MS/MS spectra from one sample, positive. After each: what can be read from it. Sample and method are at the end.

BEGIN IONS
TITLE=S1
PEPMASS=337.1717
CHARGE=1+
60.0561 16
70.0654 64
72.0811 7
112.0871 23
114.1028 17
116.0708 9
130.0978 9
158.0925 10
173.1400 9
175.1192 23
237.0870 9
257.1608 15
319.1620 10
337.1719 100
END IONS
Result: Ion C12H25N4O7+, likely [M+H]+ of C12H24N4O7; structure open. Elutes at 0.3 min.
Peak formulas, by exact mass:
- 337.1719 precursor
- 319.1620 C12H23N4O6+ (loss of H2O)
- 257.1608 C11H21N4O3+ (loss of CH4O4)
- 237.0870 C11H13N2O4+ (loss of CH12N2O3)
- 175.1192 C6H15N4O2+ (loss of C6H10O5)
- 173.1400 C7H17N4O+ (loss of C5H8O6)
- 158.0925 C6H12N3O2+ (loss of C6H13NO5)
- 130.0978 C5H12N3O+
- 116.0708 C5H10NO2+
- 114.1028 C5H12N3+
- 112.0871 C5H10N3+
- 72.0811 C4H10N+
- 70.0654 C4H8N+
Candidates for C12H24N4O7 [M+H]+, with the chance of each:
- N2-Fructopyranosylarginine, N=C(N)NCCCC(NCC1(O)OCC(O)C(O)C1O)C(=O)O, p=22%
- NC(N)=NCCCC(NCC(=O)C(O)C(O)C(O)CO)C(=O)O, p=9%
- NC(N)=NCCCC(NC1C(O)OC(CO)C(O)C1O)C(=O)O, p=5%
- other, p=64%

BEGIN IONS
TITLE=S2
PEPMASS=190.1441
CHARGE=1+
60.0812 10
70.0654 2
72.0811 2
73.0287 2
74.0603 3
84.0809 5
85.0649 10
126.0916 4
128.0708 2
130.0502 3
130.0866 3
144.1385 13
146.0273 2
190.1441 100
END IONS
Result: The ion is C9H20NO3+. Elutes at 0.3 min.
Peak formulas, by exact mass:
- 190.1441 precursor
- 144.1385 C8H18NO+ (loss of CH2O2)
- 130.0866 C6H12NO2+ (loss of C3H8O)
- 128.0708 C6H10NO2+ (loss of C3H10O)
- 126.0916 C7H12NO+ (loss of C2H8O2)
- 85.0649 C5H9O+ (loss of C4H11NO2)
- 84.0809 C5H10N+ (loss of C4H10O3)
- 74.0603 C3H8NO+ (loss of C6H12O2)
- 73.0287 C3H5O2+ (loss of C6H15NO)
- 72.0811 C4H10N+ (loss of C5H10O3)
- 70.0654 C4H8N+ (loss of C5H12O3)
- 60.0812 C3H10N+ (loss of C6H10O3)
Candidates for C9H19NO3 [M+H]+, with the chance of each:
- C[N+](C)(C)C(CCCCO)C(=O)[O-] (in silico), p=12%
- other, p=88%

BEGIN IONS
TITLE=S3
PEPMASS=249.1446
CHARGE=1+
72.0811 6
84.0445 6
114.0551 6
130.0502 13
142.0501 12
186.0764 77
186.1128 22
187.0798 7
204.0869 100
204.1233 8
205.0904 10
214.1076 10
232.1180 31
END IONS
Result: Ion C10H21N2O5+, likely [M+NH4]+ of C10H17NO5; structure open. Class: Carboxylic acids and derivatives. Elutes at 0.3 min.
Peak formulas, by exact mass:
- 232.1180 C10H18NO5+ (loss of NH3)
- 214.1076 C10H16NO4+ (loss of H2O + NH3)
- 204.1233 C9H18NO4+ (loss of CH3NO)
- 204.0869 C8H14NO5+ (loss of C2H7N)
- 186.1128 C9H16NO3+ (loss of CH5NO2)
- 186.0764 C8H12NO4+ (loss of C2H9NO)
- 130.0502 C5H8NO3+ (loss of C5H13NO2)
- 114.0551 C5H8NO2+ (loss of C5H13NO3)
- 84.0445 C4H6NO+ (loss of C6H15NO4)
- 72.0811 C4H10N+ (loss of C6H11NO5)

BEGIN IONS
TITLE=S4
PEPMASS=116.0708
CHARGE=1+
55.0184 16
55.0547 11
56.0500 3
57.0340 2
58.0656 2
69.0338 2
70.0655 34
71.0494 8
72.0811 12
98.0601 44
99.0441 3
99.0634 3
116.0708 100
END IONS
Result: The ion is C5H10NO2+. Elutes at 0.3 min.
Peak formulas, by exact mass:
- 116.0708 precursor
- 99.0441 C5H7O2+ (loss of NH3)
- 98.0601 C5H8NO+ (loss of H2O)
- 72.0811 C4H10N+ (loss of CO2)
- 71.0494 C4H7O+ (loss of CH3NO)
- 70.0655 C4H8N+ (loss of CH2O2)
- 69.0338 C4H5O+ (loss of CH5NO)
- 58.0656 C3H8N+ (loss of C2H2O2)
- 57.0340 C3H5O+ (loss of C2H5NO)
- 56.0500 C3H6N+ (loss of C2H4O2)
- 55.0547 C4H7+ (loss of CH3NO2)
- 55.0184 C3H3O+ (loss of C2H7NO)

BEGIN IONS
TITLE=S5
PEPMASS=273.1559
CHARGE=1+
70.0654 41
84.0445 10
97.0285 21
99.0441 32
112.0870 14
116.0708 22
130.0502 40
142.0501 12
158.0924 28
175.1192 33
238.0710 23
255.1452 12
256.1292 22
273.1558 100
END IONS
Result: Ion C11H21N4O4+, likely [M+H]+ of C11H20N4O4; structure open. Class: Carboxylic acids and derivatives. Elutes at 0.4 min.
Peak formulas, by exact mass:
- 273.1558 precursor
- 256.1292 C11H18N3O4+ (loss of NH3)
- 255.1452 C11H19N4O3+ (loss of H2O)
- 175.1192 C6H15N4O2+ (loss of C5H6O2)
- 158.0924 C6H12N3O2+ (loss of C5H9NO2)
- 142.0501 C6H8NO3+ (loss of C5H13N3O)
- 130.0502 C5H8NO3+ (loss of C6H13N3O)
- 116.0708 C5H10NO2+ (loss of C6H11N3O2)
- 112.0870 C5H10N3+ (loss of C6H11NO4)
- 99.0441 C5H7O2+ (loss of C6H14N4O2)
- 97.0285 C5H5O2+ (loss of C6H16N4O2)
- 84.0445 C4H6NO+ (loss of C7H15N3O3)
- 70.0654 C4H8N+

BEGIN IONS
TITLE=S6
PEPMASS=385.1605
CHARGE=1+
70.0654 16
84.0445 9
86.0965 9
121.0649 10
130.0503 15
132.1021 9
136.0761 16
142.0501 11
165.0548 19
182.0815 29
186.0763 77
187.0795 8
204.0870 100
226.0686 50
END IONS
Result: Ion C17H25N2O8+, likely [M+H]+ of C17H24N2O8; structure open. Class: Carboxylic acids and derivatives. Elutes at 0.4 min.
Peak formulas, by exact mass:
- 204.0870 C8H14NO5+ (loss of C9H11NO3)
- 186.0763 C8H12NO4+ (loss of C9H13NO4)
- 182.0815 C9H12NO3+
- 165.0548 C9H9O3+
- 142.0501 C6H8NO3+
- 136.0761 C8H10NO+
- 132.1021 C6H14NO2+
- 130.0503 C5H8NO3+
- 121.0649 C8H9O+
- 86.0965 C5H12N+
- 84.0445 C4H6NO+
- 70.0654 C4H8N+
Candidates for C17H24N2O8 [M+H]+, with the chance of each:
- O=C(CCC(NCC(O)CO)C(=O)O)NC(Cc1ccc(O)cc1)C(=O)O (in silico), p=22%
- other, p=78%

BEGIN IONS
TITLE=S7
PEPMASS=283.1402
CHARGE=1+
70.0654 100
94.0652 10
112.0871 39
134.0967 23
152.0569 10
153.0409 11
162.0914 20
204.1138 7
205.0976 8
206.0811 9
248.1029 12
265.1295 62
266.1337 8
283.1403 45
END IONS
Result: Ion C12H19N4O4+, likely [M+H]+ of C12H18N4O4; structure open. Class: Carboxylic acids and derivatives. Elutes at 0.4 min.
Peak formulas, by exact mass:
- 283.1403 precursor
- 265.1295 C12H17N4O3+ (loss of H2O)
- 248.1029 C12H14N3O3+ (loss of H2O + NH3)
- 206.0811 C11H12NO3+ (loss of CH7N3O)
- 205.0976 C11H13N2O2+ (loss of CH6N2O2)
- 204.1138 C11H14N3O+ (loss of CH5NO3)
- 162.0914 C10H12NO+ (loss of C2H7N3O3)
- 153.0409 C5H5N4O2+ (loss of C7H14O2)
- 134.0967 C9H12N+ (loss of C3H7N3O4)
- 112.0871 C5H10N3+ (loss of C7H9NO4)
- 94.0652 C6H8N+ (loss of C6H11N3O4)
- 70.0654 C4H8N+
Candidates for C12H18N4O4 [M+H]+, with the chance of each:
- N=C(N)NCCCC(C(=O)O)n1c(C=O)ccc1CO (in silico), p=13%
- NC(N)=NCCCC(N=Cc1ccc(CO)o1)C(=O)O, p=9%
- other, p=78%

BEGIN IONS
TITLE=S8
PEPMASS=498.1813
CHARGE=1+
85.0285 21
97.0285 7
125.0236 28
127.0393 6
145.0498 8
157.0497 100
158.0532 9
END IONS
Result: Ion C19H32NO14+, likely [M+NH4]+ of C19H28O14; structure open. Elutes at 0.4 min.
Peak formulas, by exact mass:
- 157.0497 C7H9O4+
- 145.0498 C6H9O4+
- 127.0393 C6H7O3+
- 125.0236 C6H5O3+
- 97.0285 C5H5O2+
- 85.0285 C4H5O2+
Candidates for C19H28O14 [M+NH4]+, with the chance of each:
- COc1cc(OC2OC(COC3OC(CO)C(O)C(O)C3O)C(O)C(O)C2O)cc(O)c1O (in silico), p=9%
- COc1c(O)cc(OC2OC(COC3OC(CO)C(O)C(O)C3O)C(O)C(O)C2O)cc1O (in silico), p=4%
- other, p=87%

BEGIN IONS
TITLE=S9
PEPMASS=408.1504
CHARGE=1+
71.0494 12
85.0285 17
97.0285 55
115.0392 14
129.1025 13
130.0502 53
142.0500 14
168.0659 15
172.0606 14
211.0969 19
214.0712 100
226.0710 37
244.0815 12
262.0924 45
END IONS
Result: Ion formula probably C16H26NO11+. Elutes at 0.5 min.
Peak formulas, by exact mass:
- 262.0924 C10H16NO7+ (loss of C6H10O4)
- 244.0815 C10H14NO6+ (loss of C6H12O5)
- 226.0710 C10H12NO5+ (loss of C6H14O6)
- 214.0712 C9H12NO5+ (loss of C7H14O6)
- 211.0969 C11H15O4+ (loss of C5H11NO7)
- 172.0606 C7H10NO4+
- 168.0659 C8H10NO3+
- 142.0500 C6H8NO3+
- 130.0502 C5H8NO3+
- 115.0392 C5H7O3+
- 97.0285 C5H5O2+
- 85.0285 C4H5O2+
- 71.0494 C4H7O+

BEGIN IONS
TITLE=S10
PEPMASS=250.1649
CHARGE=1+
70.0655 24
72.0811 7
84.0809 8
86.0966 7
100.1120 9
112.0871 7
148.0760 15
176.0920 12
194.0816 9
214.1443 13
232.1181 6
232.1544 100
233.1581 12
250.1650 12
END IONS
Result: Ion C11H24NO5+, likely [M+H]+ of C11H23NO5; structure open. Class: Organooxygen compounds. Elutes at 0.5 min.
Peak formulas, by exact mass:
- 250.1650 precursor
- 232.1544 C11H22NO4+ (loss of H2O)
- 214.1443 C11H20NO3+ (loss of 2 H2O)
- 176.0920 C7H14NO4+ (loss of C4H10O)
- 148.0760 C9H10NO+ (loss of C2H14O4)
- 100.1120 C6H14N+ (loss of C5H10O5)
- 86.0966 C5H12N+ (loss of C6H12O5)
- 84.0809 C5H10N+ (loss of C6H14O5)
- 72.0811 C4H10N+ (loss of C7H14O5)
- 70.0655 C4H8N+ (loss of C7H16O5)
Candidates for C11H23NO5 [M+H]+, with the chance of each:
- 3-[butyl(methyl)amino]-6-(hydroxymethyl)oxane-2,4,5-triol, CCCCN(C)C1C(O)OC(CO)C(O)C1O, p=24%
- 3,4,5,6-tetrahydroxy-2-(pentylamino)hexanal, CCCCCNC(C=O)C(O)C(O)C(O)CO, p=11%
- CCC(C)N(C)C1C(O)OC(CO)C(O)C1O, p=4%
- other, p=61%

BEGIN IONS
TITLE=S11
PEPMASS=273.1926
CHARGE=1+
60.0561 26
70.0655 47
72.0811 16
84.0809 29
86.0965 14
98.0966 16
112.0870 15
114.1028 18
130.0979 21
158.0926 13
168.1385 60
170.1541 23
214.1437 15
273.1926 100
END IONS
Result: Ion C12H25N4O3+, likely [M+H]+ of C12H24N4O3; structure open. Class: Carboxylic acids and derivatives. Elutes at 0.5 min.
Peak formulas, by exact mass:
- 273.1926 precursor
- 214.1437 C11H20NO3+ (loss of CH5N3)
- 170.1541 C10H20NO+ (loss of C2H5N3O2)
- 168.1385 C10H18NO+ (loss of C2H7N3O2)
- 158.0926 C6H12N3O2+ (loss of C6H13NO)
- 130.0979 C5H12N3O+ (loss of C7H13NO2)
- 114.1028 C5H12N3+ (loss of C7H13NO3)
- 112.0870 C5H10N3+ (loss of C7H15NO3)
- 98.0966 C6H12N+ (loss of C6H13N3O3)
- 86.0965 C5H12N+ (loss of C7H13N3O3)
- 84.0809 C5H10N+ (loss of C7H15N3O3)
- 72.0811 C4H10N+
- 70.0655 C4H8N+

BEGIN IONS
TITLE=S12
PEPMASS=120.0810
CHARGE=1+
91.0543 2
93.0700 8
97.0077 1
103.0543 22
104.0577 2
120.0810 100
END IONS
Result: The ion is C8H10N+. Elutes at 0.5 min.
Peak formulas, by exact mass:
- 120.0810 precursor
- 103.0543 C8H7+ (loss of NH3)
- 93.0700 C7H9+ (loss of HCN)
- 91.0543 C7H7+ (loss of CH3N)

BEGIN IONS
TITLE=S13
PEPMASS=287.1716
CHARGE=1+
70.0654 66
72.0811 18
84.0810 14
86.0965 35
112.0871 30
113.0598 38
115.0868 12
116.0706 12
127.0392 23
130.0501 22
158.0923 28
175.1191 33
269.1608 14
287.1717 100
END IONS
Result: Ion C12H23N4O4+, likely [M+H]+ of C12H22N4O4; structure open. Class: Carboxylic acids and derivatives. Elutes at 0.5 min.
Peak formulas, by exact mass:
- 287.1717 precursor
- 269.1608 C12H21N4O3+ (loss of H2O)
- 175.1191 C6H15N4O2+ (loss of C6H8O2)
- 158.0923 C6H12N3O2+ (loss of C6H11NO2)
- 130.0501 C5H8NO3+ (loss of C7H15N3O)
- 127.0392 C6H7O3+ (loss of C6H16N4O)
- 116.0706 C5H10NO2+ (loss of C7H13N3O2)
- 115.0868 C5H11N2O+ (loss of C7H12N2O3)
- 113.0598 C6H9O2+ (loss of C6H14N4O2)
- 112.0871 C5H10N3+ (loss of C7H13NO4)
- 86.0965 C5H12N+
- 84.0810 C5H10N+
- 72.0811 C4H10N+
- 70.0654 C4H8N+
Candidates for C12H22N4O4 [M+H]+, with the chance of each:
- CC(=O)CCCC(=O)NC(CCCNC(=N)N)C(=O)O (in silico), p=12%
- CCC(=O)CCC(=O)NC(CCCNC(=N)N)C(=O)O (in silico), p=3%
- other, p=85%

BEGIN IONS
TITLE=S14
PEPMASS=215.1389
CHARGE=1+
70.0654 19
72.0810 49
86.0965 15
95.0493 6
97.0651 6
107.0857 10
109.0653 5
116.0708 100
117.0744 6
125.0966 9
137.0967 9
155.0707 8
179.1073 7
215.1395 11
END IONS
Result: Ion C10H19N2O3+, likely [M+H]+ of C10H18N2O3; structure open. Class: Carboxylic acids and derivatives. Elutes at 0.6 min.
Peak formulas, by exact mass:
- 215.1395 precursor
- 155.0707 C8H11O3+ (loss of C2H8N2)
- 137.0967 C9H13O+ (loss of CH6N2O2)
- 125.0966 C8H13O+ (loss of C2H6N2O2)
- 116.0708 C5H10NO2+ (loss of C5H9NO)
- 109.0653 C7H9O+ (loss of C3H10N2O2)
- 107.0857 C8H11+ (loss of C2H8N2O3)
- 97.0651 C6H9O+ (loss of C4H10N2O2)
- 95.0493 C6H7O+ (loss of C4H12N2O2)
- 86.0965 C5H12N+ (loss of C5H7NO3)
- 72.0810 C4H10N+ (loss of C6H9NO3)
- 70.0654 C4H8N+ (loss of C6H11NO3)

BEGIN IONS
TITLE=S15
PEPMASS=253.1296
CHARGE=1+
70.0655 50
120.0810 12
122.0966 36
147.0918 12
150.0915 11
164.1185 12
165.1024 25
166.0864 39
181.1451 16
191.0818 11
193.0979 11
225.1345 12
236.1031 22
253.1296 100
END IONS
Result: Ion C11H17N4O3+, likely [M+H]+ of C11H16N4O3; structure open. Elutes at 0.7 min.
Peak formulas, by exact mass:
- 253.1296 precursor
- 236.1031 C11H14N3O3+ (loss of NH3)
- 225.1345 C10H17N4O2+ (loss of CO)
- 193.0979 C10H13N2O2+ (loss of CH4N2O)
- 191.0818 C10H11N2O2+ (loss of CH6N2O)
- 181.1451 C9H17N4+ (loss of C2O3)
- 166.0864 C9H12NO2+ (loss of C2H5N3O)
- 165.1024 C9H13N2O+ (loss of C2H4N2O2)
- 164.1185 C9H14N3+ (loss of C2H3NO3)
- 150.0915 C9H12NO+ (loss of C2H5N3O2)
- 147.0918 C9H11N2+ (loss of C2H6N2O3)
- 122.0966 C8H12N+ (loss of C3H5N3O3)
- 120.0810 C8H10N+ (loss of C3H7N3O3)
- 70.0655 C4H8N+ (loss of C7H9N3O3)

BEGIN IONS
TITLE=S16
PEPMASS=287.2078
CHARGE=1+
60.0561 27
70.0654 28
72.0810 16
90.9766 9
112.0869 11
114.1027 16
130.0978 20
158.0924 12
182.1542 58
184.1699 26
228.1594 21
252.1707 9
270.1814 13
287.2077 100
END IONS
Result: Ion C13H27N4O3+, likely [M+H]+ of C13H26N4O3; structure open. Class: Carboxylic acids and derivatives. Elutes at 1.0 min.
Peak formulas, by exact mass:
- 287.2077 precursor
- 270.1814 C13H24N3O3+ (loss of NH3)
- 252.1707 C13H22N3O2+ (loss of H2O + NH3)
- 228.1594 C12H22NO3+ (loss of CH5N3)
- 184.1699 C11H22NO+ (loss of C2H5N3O2)
- 182.1542 C11H20NO+ (loss of C2H7N3O2)
- 158.0924 C6H12N3O2+ (loss of C7H15NO)
- 130.0978 C5H12N3O+ (loss of C8H15NO2)
- 114.1027 C5H12N3+ (loss of C8H15NO3)
- 112.0869 C5H10N3+ (loss of C8H17NO3)
- 72.0810 C4H10N+
- 70.0654 C4H8N+

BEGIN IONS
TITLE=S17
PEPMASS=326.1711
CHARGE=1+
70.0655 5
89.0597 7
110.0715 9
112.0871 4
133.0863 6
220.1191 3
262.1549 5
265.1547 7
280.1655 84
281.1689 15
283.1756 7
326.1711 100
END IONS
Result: Ion C15H24N3O5+, likely [M+H]+ of C15H23N3O5; structure open. Class: Carboxylic acids and derivatives. Elutes at 2.0 min.
Peak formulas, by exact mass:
- 326.1711 precursor
- 280.1655 C14H22N3O3+ (loss of CH2O2)
- 265.1547 C14H21N2O3+ (loss of CH3NO2)
- 262.1549 C14H20N3O2+ (loss of CH2O2 + H2O)
- 220.1191 C9H18NO5+ (loss of C6H6N2)
- 133.0863 C6H13O3+ (loss of C9H11N3O2)
- 112.0871 C5H10N3+
- 110.0715 C5H8N3+
- 89.0597 C4H9O2+
- 70.0655 C4H8N+
Candidates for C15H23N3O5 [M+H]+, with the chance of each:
- O=C(O)CCCCCCCC(=O)NC(Cc1cnc[nH]1)C(=O)O (in silico), p=20%
- other, p=80%

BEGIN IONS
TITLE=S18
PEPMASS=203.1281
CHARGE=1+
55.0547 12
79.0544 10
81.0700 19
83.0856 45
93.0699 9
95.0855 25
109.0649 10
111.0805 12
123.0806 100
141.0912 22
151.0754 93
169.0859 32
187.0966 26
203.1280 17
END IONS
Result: The ion is C10H19O4+. Elutes at 2.2 min.
Peak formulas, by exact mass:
- 203.1280 precursor
- 187.0966 C9H15O4+ (loss of CH4)
- 169.0859 C9H13O3+ (loss of CH6O)
- 151.0754 C9H11O2+ (loss of CH8O2)
- 141.0912 C8H13O2+ (loss of C2H6O2)
- 123.0806 C8H11O+ (loss of C2H8O3)
- 111.0805 C7H11O+ (loss of C3H8O3)
- 109.0649 C7H9O+ (loss of C3H10O3)
- 95.0855 C7H11+ (loss of C3H8O4)
- 93.0699 C7H9+ (loss of C3H10O4)
- 83.0856 C6H11+ (loss of C4H8O4)
- 81.0700 C6H9+ (loss of C4H10O4)
- 79.0544 C6H7+ (loss of C4H12O4)
- 55.0547 C4H7+ (loss of C6H12O4)

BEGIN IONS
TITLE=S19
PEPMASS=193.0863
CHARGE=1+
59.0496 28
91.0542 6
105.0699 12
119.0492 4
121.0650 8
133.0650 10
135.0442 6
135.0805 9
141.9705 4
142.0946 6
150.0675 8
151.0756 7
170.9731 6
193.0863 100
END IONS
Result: The ion is C11H13O3+. Elutes at 2.2 min.
Peak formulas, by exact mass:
- 193.0863 precursor
- 151.0756 C9H11O2+ (loss of C2H2O)
- 150.0675 C9H10O2+•
- 135.0805 C9H11O+ (loss of C2H2O2)
- 135.0442 C8H7O2+ (loss of C3H6O)
- 133.0650 C9H9O+ (loss of C2H4O2)
- 121.0650 C8H9O+ (loss of C3H4O2)
- 119.0492 C8H7O+ (loss of C3H6O2)
- 105.0699 C8H9+ (loss of C3H4O3)
- 91.0542 C7H7+ (loss of C4H6O3)
- 59.0496 C3H7O+ (loss of C8H6O2)

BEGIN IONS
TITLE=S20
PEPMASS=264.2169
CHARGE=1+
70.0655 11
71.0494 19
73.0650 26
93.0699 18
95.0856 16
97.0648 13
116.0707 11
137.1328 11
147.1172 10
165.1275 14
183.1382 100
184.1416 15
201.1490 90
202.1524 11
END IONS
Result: The ion is C13H30NO4+. Elutes at 2.3 min.
Peak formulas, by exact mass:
- 201.1490 C11H21O3+ (loss of C2H9NO)
- 183.1382 C11H19O2+ (loss of C2H11NO2)
- 165.1275 C11H17O+ (loss of C2H13NO3)
- 147.1172 C11H15+ (loss of C2H15NO4)
- 137.1328 C10H17+ (loss of C3H13NO4)
- 97.0648 C6H9O+ (loss of C7H21NO3)
- 95.0856 C7H11+ (loss of C6H19NO4)
- 93.0699 C7H9+ (loss of C6H21NO4)
- 73.0650 C4H9O+ (loss of C9H21NO3)
- 71.0494 C4H7O+ (loss of C9H23NO3)

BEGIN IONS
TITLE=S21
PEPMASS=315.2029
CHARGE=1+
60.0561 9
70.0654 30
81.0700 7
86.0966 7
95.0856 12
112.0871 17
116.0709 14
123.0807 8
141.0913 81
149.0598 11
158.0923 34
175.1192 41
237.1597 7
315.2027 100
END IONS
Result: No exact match. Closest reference: a known compound, CCCC=CC(=O)NC(CCCNC(=N)N)C(=O)O ([M+H]+ 271.1765), shifted by +44.0262 (+C2H4O). (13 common, 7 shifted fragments) So [M+H]+ of C14H26N4O4. The scaffold is a hypothesis. Elutes at 2.3 min.
Peak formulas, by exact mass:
- 315.2027 precursor
- 237.1597 C13H21N2O2+ (loss of CH6N2O2)
- 175.1192 C6H15N4O2+ (loss of C8H12O2)
- 158.0923 C6H12N3O2+ (loss of C8H15NO2)
- 141.0913 C8H13O2+ (loss of C6H14N4O2)
- 123.0807 C8H11O+ (loss of C6H16N4O3)
- 116.0709 C5H10NO2+ (loss of C9H17N3O2)
- 112.0871 C5H10N3+
- 86.0966 C5H12N+
- 70.0654 C4H8N+

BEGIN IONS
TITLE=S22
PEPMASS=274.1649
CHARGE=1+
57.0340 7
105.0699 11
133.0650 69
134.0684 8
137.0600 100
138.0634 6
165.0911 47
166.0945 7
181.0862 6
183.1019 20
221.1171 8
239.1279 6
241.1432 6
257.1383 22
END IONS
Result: The ion is C13H24NO5+. Elutes at 2.4 min.
Peak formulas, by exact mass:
- 257.1383 C13H21O5+ (loss of NH3)
- 239.1279 C13H19O4+ (loss of H2O + NH3)
- 221.1171 C13H17O3+ (loss of 2 H2O + NH3)
- 183.1019 C10H15O3+ (loss of C3H9NO2)
- 181.0862 C10H13O3+ (loss of C3H11NO2)
- 165.0911 C10H13O2+ (loss of C3H11NO3)
- 137.0600 C8H9O2+ (loss of C5H15NO3)
- 133.0650 C9H9O+ (loss of C4H15NO4)
- 105.0699 C8H9+ (loss of C5H15NO5)
- 57.0340 C3H5O+

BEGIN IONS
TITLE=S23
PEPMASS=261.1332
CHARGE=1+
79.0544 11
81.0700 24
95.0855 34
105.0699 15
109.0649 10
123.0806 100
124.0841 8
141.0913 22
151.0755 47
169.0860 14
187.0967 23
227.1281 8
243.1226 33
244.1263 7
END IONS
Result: Ion C12H21O6+, likely [M+H]+ of C12H20O6; structure open. Elutes at 2.4 min.
Peak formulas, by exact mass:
- 243.1226 C12H19O5+ (loss of H2O)
- 187.0967 C9H15O4+ (loss of C3H6O2)
- 169.0860 C9H13O3+ (loss of C3H8O3)
- 151.0755 C9H11O2+ (loss of C3H10O4)
- 141.0913 C8H13O2+ (loss of C4H8O4)
- 123.0806 C8H11O+ (loss of C4H10O5)
- 109.0649 C7H9O+ (loss of C5H12O5)
- 105.0699 C8H9+ (loss of C4H12O6)
- 95.0855 C7H11+ (loss of C5H10O6)
- 81.0700 C6H9+ (loss of C6H12O6)
- 79.0544 C6H7+ (loss of C6H14O6)

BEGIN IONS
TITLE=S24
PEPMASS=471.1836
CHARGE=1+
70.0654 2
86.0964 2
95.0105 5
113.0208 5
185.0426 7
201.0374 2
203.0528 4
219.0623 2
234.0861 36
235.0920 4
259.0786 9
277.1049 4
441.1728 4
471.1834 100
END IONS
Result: Ion C20H32NaO11+, likely [M+Na]+ of C20H32O11; structure open. Class: Benzene and substituted derivatives. Elutes at 2.4 min.
Peak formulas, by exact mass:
- 471.1834 precursor
- 441.1728 C19H30NaO10+ (loss of CH2O)
- 277.1049 C13H18NaO5+ (loss of C7H14O6)
- 259.0786 C9H16NaO7+
- 234.0861 C11H15NaO4+•
- 219.0623 C10H12NaO4+
- 203.0528 C6H12NaO6+
- 201.0374 C6H10NaO6+
- 185.0426 C6H10NaO5+
- 113.0208 C3H6NaO3+
- 95.0105 C3H4NaO2+
Candidates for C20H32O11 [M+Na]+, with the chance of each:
- COc1cc(CCCO)cc(OC)c1OC(CO)COC1OC(CO)C(O)C(O)C1O (in silico), p=19%
- COc1cc(OC(CO)COC2OC(CO)C(O)C(O)C2O)c(OC)cc1CCCO, p=13%
- other, p=68%

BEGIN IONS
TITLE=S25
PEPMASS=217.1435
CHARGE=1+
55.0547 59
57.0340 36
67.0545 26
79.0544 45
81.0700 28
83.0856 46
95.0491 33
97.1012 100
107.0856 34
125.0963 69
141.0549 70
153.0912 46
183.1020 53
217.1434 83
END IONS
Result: The ion is C11H21O4+. Elutes at 2.5 min.
Peak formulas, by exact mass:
- 217.1434 precursor
- 183.1020 C10H15O3+ (loss of CH6O)
- 153.0912 C9H13O2+ (loss of C2H8O2)
- 125.0963 C8H13O+ (loss of C3H8O3)
- 107.0856 C8H11+ (loss of C3H10O4)
- 97.1012 C7H13+ (loss of C4H8O4)
- 95.0491 C6H7O+ (loss of C5H14O3)
- 83.0856 C6H11+ (loss of C5H10O4)
- 81.0700 C6H9+ (loss of C5H12O4)
- 79.0544 C6H7+ (loss of C5H14O4)
- 67.0545 C5H7+ (loss of C6H14O4)
- 57.0340 C3H5O+ (loss of C8H16O3)
- 55.0547 C4H7+ (loss of C7H14O4)

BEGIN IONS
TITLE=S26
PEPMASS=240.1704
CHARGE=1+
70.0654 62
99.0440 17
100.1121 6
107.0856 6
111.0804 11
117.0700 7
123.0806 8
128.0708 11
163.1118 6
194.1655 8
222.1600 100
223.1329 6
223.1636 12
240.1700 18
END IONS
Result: Ion C12H22N3O2+, likely [M+H]+ of C12H21N3O2; structure open. Elutes at 2.6 min.
Peak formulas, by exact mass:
- 240.1700 precursor
- 222.1600 C12H20N3O+ (loss of H2O)
- 194.1655 C11H20N3+ (loss of CH2O2)
- 163.1118 C11H15O+ (loss of CH7N3O)
- 128.0708 C6H10NO2+ (loss of C6H12N2)
- 123.0806 C8H11O+ (loss of C4H11N3O)
- 117.0700 C9H9+ (loss of C3H13N3O2)
- 111.0804 C7H11O+ (loss of C5H11N3O)
- 107.0856 C8H11+ (loss of C4H11N3O2)
- 100.1121 C6H14N+ (loss of C6H8N2O2)
- 99.0440 C5H7O2+ (loss of C7H15N3)
- 70.0654 C4H8N+ (loss of C8H14N2O2)

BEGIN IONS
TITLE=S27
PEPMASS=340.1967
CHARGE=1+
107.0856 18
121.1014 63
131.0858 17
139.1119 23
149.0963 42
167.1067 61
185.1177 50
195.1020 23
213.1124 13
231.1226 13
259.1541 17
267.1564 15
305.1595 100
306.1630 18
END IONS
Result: Ion C14H30NO8+, likely [M+NH4]+ of C14H26O8; structure open. Elutes at 2.6 min.
Peak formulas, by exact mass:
- 305.1595 C14H25O7+ (loss of H2O + NH3)
- 259.1541 C13H23O5+ (loss of CH7NO3)
- 231.1226 C11H19O5+ (loss of C3H11NO3)
- 213.1124 C11H17O4+ (loss of C3H13NO4)
- 195.1020 C11H15O3+ (loss of C3H15NO5)
- 185.1177 C10H17O3+ (loss of C4H13NO5)
- 167.1067 C10H15O2+ (loss of C4H15NO6)
- 149.0963 C10H13O+ (loss of C4H17NO7)
- 139.1119 C9H15O+
- 131.0858 C10H11+
- 121.1014 C9H13+
- 107.0856 C8H11+

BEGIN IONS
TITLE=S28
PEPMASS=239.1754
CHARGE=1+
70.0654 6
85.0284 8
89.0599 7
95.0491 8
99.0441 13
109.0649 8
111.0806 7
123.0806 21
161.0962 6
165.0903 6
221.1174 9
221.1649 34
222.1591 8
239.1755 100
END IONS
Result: Ion C13H23N2O2+, likely [M+H]+ of C13H22N2O2; structure open. Elutes at 2.6 min.
Peak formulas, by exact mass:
- 239.1755 precursor
- 221.1649 C13H21N2O+ (loss of H2O)
- 165.0903 C10H13O2+ (loss of C3H10N2)
- 161.0962 C11H13O+ (loss of C2H10N2O)
- 123.0806 C8H11O+ (loss of C5H12N2O)
- 111.0806 C7H11O+ (loss of C6H12N2O)
- 109.0649 C7H9O+ (loss of C6H14N2O)
- 99.0441 C5H7O2+ (loss of C8H16N2)
- 95.0491 C6H7O+ (loss of C7H16N2O)
- 85.0284 C4H5O2+ (loss of C9H18N2)
- 70.0654 C4H8N+ (loss of C9H15NO2)

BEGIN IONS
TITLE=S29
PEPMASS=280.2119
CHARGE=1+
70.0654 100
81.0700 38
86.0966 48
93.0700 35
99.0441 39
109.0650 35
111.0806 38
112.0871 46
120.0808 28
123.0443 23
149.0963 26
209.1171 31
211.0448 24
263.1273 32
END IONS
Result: The ion is C13H30NO5+. This ion alone may not settle the call. Elutes at 2.6 min.
Peak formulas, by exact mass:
- 149.0963 C10H13O+ (loss of C3H17NO4)
- 123.0443 C7H7O2+ (loss of C6H23NO3)
- 120.0808 C8H10N+ (loss of C5H20O5)
- 111.0806 C7H11O+ (loss of C6H19NO4)
- 109.0650 C7H9O+ (loss of C6H21NO4)
- 99.0441 C5H7O2+ (loss of C8H23NO3)
- 93.0700 C7H9+ (loss of C6H21NO5)
- 86.0966 C5H12N+ (loss of C8H18O5)
- 81.0700 C6H9+ (loss of C7H21NO5)
- 70.0654 C4H8N+

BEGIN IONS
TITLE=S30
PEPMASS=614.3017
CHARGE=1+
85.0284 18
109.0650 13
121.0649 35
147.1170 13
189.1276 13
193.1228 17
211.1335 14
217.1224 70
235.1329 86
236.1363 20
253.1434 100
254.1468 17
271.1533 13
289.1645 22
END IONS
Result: Ion C26H48NO15+, likely [M+NH4]+ of C26H44O15; structure open. Class: Fatty Acyls. Elutes at 2.8 min.
Peak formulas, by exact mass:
- 289.1645 C14H25O6+
- 271.1533 C14H23O5+
- 253.1434 C14H21O4+
- 235.1329 C14H19O3+
- 217.1224 C14H17O2+
- 211.1335 C12H19O3+
- 193.1228 C12H17O2+
- 189.1276 C13H17O+
- 147.1170 C11H15+
- 121.0649 C8H9O+
- 109.0650 C7H9O+
- 85.0284 C4H5O2+

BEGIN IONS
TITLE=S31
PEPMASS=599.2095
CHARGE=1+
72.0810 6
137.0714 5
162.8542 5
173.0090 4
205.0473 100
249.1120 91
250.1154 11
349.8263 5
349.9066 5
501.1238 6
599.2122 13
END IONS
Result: Ion C29H36NaO12+, likely [M+Na]+ of C29H36O12; structure open. Elutes at 2.8 min.
Peak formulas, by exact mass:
- 599.2122 precursor
- 249.1120 C14H17O4+
- 205.0473 C9H10NaO4+
- 173.0090 C6H5O6+

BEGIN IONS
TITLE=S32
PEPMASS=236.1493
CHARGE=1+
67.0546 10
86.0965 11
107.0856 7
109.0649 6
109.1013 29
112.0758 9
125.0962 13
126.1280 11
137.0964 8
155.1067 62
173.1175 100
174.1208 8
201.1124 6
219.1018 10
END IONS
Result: Ion C10H22NO5+, likely [M+NH4]+ of C10H18O5; structure open. Elutes at 2.9 min.
Peak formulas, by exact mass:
- 201.1124 C10H17O4+ (loss of H2O + NH3)
- 173.1175 C9H17O3+ (loss of CH5NO2)
- 155.1067 C9H15O2+ (loss of CH7NO3)
- 137.0964 C9H13O+ (loss of CH9NO4)
- 125.0962 C8H13O+ (loss of C2H9NO4)
- 109.1013 C8H13+ (loss of C2H9NO5)
- 109.0649 C7H9O+ (loss of C3H13NO4)
- 107.0856 C8H11+ (loss of C2H11NO5)
- 67.0546 C5H7+ (loss of C5H15NO5)
Candidates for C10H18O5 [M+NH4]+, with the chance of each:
- 2-Hydroxydecanedioic acid, O=C(O)CCCCCCCC(O)C(=O)O, p=32%
- other, p=68%

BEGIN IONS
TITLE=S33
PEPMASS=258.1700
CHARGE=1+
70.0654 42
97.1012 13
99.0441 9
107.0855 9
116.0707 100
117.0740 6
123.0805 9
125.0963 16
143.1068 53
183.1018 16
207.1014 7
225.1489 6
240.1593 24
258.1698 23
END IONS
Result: Ion C13H24NO4+, likely [M+H]+ of C13H23NO4; structure open. Class: Carboxylic acids and derivatives. Elutes at 2.9 min.
Peak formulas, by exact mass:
- 258.1698 precursor
- 240.1593 C13H22NO3+ (loss of H2O)
- 183.1018 C10H15O3+ (loss of C3H9NO)
- 143.1068 C8H15O2+ (loss of C5H9NO2)
- 125.0963 C8H13O+ (loss of C5H11NO3)
- 123.0805 C8H11O+ (loss of C5H13NO3)
- 116.0707 C5H10NO2+ (loss of C8H14O2)
- 107.0855 C8H11+ (loss of C5H13NO4)
- 99.0441 C5H7O2+ (loss of C8H17NO2)
- 97.1012 C7H13+ (loss of C6H11NO4)
- 70.0654 C4H8N+ (loss of C9H16O4)
Candidates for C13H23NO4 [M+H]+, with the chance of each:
- CCCCCC(O)CC(=O)N1CCCC1C(=O)O (in silico), p=13%
- other, p=87%
